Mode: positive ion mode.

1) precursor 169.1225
[67.055,10] <C5H7+>
[69.070,2]
[71.050,28] <C4H7O+>
[71.086,33] <C5H11+>
[81.070,20] <C6H9+>
[85.065,4] <C5H9O+>
[91.054,3]
[93.070,3]
[95.086,2]
[99.081,31] <C6H11O+>
[107.086,6] <C8H11+>
[109.065,8] <C7H9O+>
[109.101,19] <C8H13+>
[123.080,5] <C8H11O+>
[123.117,6] <C9H15+>
[133.101,10] <C10H13+>
[141.128,100] <C9H17O+>
[151.112,9] <C10H15O+>
[169.122,8] <precursor>
Annotation: Composition C10H17O2+; not identified further. Estimated probability 1.00. It comes off at 4.2 min.

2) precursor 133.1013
[55.055,4]
[79.054,2]
[87.100,5]
[91.054,31] <C7H7+>
[105.070,99] <C8H9+>
[131.086,5]
[133.101,100] <precursor>
Annotation: Composition C10H13+; not identified further. Estimated probability 1.00. It comes off at 4.2 min.

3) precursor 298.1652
[56.050,2] <C3H6N+>
[67.055,13] <C5H7+>
[79.055,2] <C6H7+>
[81.070,23] <C6H9+>
[84.045,39] <C4H6NO+>
[91.054,4] <C7H7+>
[102.055,32] <C4H8NO2+>
[105.070,3] <C8H9+>
[107.086,5] <C8H11+>
[109.101,11] <C8H13+>
[123.117,7] <C9H15+>
[130.050,100] <C5H8NO3+>
[133.101,13] <C10H13+>
[148.061,83] <C5H10NO4+>
[151.112,7] <C10H15O+>
[249.007,2]
[298.165,15] <precursor>
Annotation: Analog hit: 3-hydroxylauroyl glutamic acid | CCCCCCCCCC(O)CC(=O)NC(CCC(=O)O)C(=O)O | [M+H-H2O]+ | delta -30.0470 | -C2H6. Ion formula C15H24NO5+. The scaffold is a hypothesis. It comes off at 4.3 min.

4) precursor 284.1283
[91.054,23] <C7H7+ benzyl/tropylium>
[120.081,100] <C8H10N+ phenylalanine immonium>
[166.086,49] <C9H12NO2+ (piece *NC(Cc1ccccc1)C(=O)O)>
[238.123,6] <C16H16NO+>
Annotation: C17H17NO3, [M+H]+, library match (level 2). SMILES O=C(Cc1ccccc1)NC(Cc1ccccc1)C(=O)O. It comes off at 4.3 min.

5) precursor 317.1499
[81.070,2]
[188.071,86] <C11H10NO2+>
[203.082,4] <C11H11N2O2+>
[204.089,2]
[214.075,6]
[215.082,9] <C12H11N2O2+>
[218.046,4] <C11H8NO4+>
[228.138,3]
[243.149,3]
[245.166,5] <C15H21N2O+>
[271.144,32] <C16H19N2O2+>
[273.161,6] <C16H21N2O2+>
[292.123,3]
[317.150,100] <precursor>
Annotation: Ion C17H21N2O4+, likely [M+H]+ of C17H20N2O4; structure open. Estimated probability 0.84. It comes off at 4.4 min.

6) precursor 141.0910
[55.055,5] <C4H7+>
[57.034,2]
[57.070,5] <C4H9+>
[67.055,21] <C5H7+>
[71.049,4]
[71.086,3]
[73.065,2]
[81.034,13] <C5H5O+>
[81.070,9] <C6H9+>
[85.029,2]
[93.070,6] <C7H9+>
[95.049,2]
[95.086,100] <C7H11+>
[99.044,4] <C5H7O2+>
[123.081,16] <C8H11O+>
[141.091,7] <precursor>
Annotation: Ion C8H13O2+, likely [M+H]+ of C8H12O2; structure open. Estimated probability 0.72. It comes off at 4.4 min.

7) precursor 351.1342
[91.055,3]
[120.082,3]
[188.071,100] <C11H10NO2+>
[203.082,13] <C11H11N2O2+>
[214.074,16] <C12H10N2O2+•>
[215.082,19] <C12H11N2O2+>
[216.090,16] <C12H12N2O2+•>
[238.142,3]
[260.079,11] <C13H12N2O4+•>
[277.134,5] <C18H17N2O+>
[279.150,5] <C18H19N2O+>
[287.091,2]
[305.099,2]
[305.129,31] <C19H17N2O2+>
[307.114,2]
[307.144,9] <C19H19N2O2+>
[310.164,6]
[351.135,98] <precursor>
Annotation: Ion C20H19N2O4+, likely [M+H]+ of C20H18N2O4; structure open. Estimated probability 0.92. It comes off at 4.4 min.

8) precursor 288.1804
[57.070,11] <C4H9+>
[71.086,12] <C5H11+>
[81.070,5] <C6H9+>
[84.045,38] <C4H6NO+>
[102.055,30] <C4H8NO2+>
[120.045,2]
[121.028,3]
[123.117,3]
[130.050,100] <C5H8NO3+>
[141.128,9] <C9H17O+>
[148.061,100] <C5H10NO4+>
[205.086,2]
[224.060,2]
[229.286,2]
[248.138,2]
Annotation: Ion C14H26NO5+, likely [M+H]+ of C14H25NO5; structure open. Estimated probability 1.00. It comes off at 4.5 min.
Ranked candidates for C14H25NO5 [M+H]+: CC(C)CCCCCC(=O)NC(CCC(=O)O)C(=O)O (in silico) (0.12); Glu-C9:0, CCCCCCCCC(=O)NC(CCC(=O)O)C(=O)O (in silico) (0.03); not listed (0.85)

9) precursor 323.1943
[123.053,3] <C4H8N2NaO+>
[124.037,2] <C4H7NNaO2+>
[151.048,15] <C5H8N2NaO2+>
[152.032,14] <C5H7NNaO3+>
[153.016,1]
[169.059,18] <C5H10N2NaO3+>
[278.172,1] <C14H25NNaO3+>
[305.183,1] <C15H26N2NaO3+>
[306.168,9] <C15H25NNaO4+>
[323.195,100] <precursor>
Annotation: Ion C15H28N2NaO4+, likely [M+Na]+ of C15H28N2O4; structure open. Estimated probability 1.00. It comes off at 4.5 min.
Ranked candidates for C15H28N2O4 [M+Na]+: Gln-C10:0, CCCCCCCCCC(=O)NC(CCC(N)=O)C(=O)O (0.30); not listed (0.70)

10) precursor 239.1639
[55.055,3]
[67.055,2]
[69.070,4] <C5H9+>
[71.086,89] <C5H11+>
[79.054,30] <C6H7+>
[81.070,8] <C6H9+>
[83.049,8] <C5H7O+>
[91.054,2]
[93.070,4] <C7H9+>
[95.049,3]
[95.086,23] <C7H11+>
[99.081,100] <C6H11O+>
[105.070,9] <C8H9+>
[107.049,47] <C7H7O+>
[109.101,3]
[119.086,5] <C9H11+>
[121.101,3]
[123.081,22] <C8H11O+>
[125.060,2]
[127.112,7] <C8H15O+>
[133.065,9]
[133.102,4] <C10H13+>
[135.118,3]
[147.081,4]
[161.134,3]
[175.148,13] <C13H19+>
[179.143,3]
[193.159,7] <C13H21O+>
[197.153,6] <C12H21O2+>
[203.143,7] <C14H19O+>
[221.154,14] <C14H21O2+>
[239.164,15] <precursor>
Annotation: Composition C14H23O3+; not identified further. Estimated probability 0.99. It comes off at 4.5 min.

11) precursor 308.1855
[57.070,15] <C4H9+ (piece *CCCC)>
[91.054,2] <C7H7+ benzyl/tropylium>
[119.049,6] <C8H7O+>
[123.044,8] <C7H7O2+>
[127.112,5] <C8H15O+ (piece *C(=O)CCCCCCC)>
[136.076,100] <C8H10NO+ tyrosine immonium>
[147.044,6] <C9H7O2+>
[165.055,56] <C9H9O3+ (piece *C(Cc1ccc(O)cc1)C(=O)O)>
[182.081,77] <C9H12NO3+ (piece *NC(Cc1ccc(O)cc1)C(=O)O)>
[290.211,3]
Annotation: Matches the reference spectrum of Tyr-C8:0. Formula C17H25NO4, ion [M+H]+, structure CCCCCCCC(=O)NC(Cc1ccc(O)cc1)C(=O)O. It comes off at 4.5 min.

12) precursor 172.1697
[56.965,7]
[57.070,8] <C4H9+>
[88.076,17] <C4H10NO+>
[102.092,9] <C5H12NO+>
[125.832,4]
[148.977,10]
[172.170,100] <precursor>
Annotation: Ion C10H22NO+, likely [M+H]+ of C10H21NO; structure open. Estimated probability 0.91. It comes off at 4.6 min.
Ranked candidates for C10H21NO [M+H]+: Decanamide, CCCCCCCCCC(N)=O (0.10); not listed (0.90)

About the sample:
Species named by the depositors: Bacteria
Mass spectrometer: Q Exactive
Sample metadata: strain: JB182
Study: Cheese culture extracts 20190516
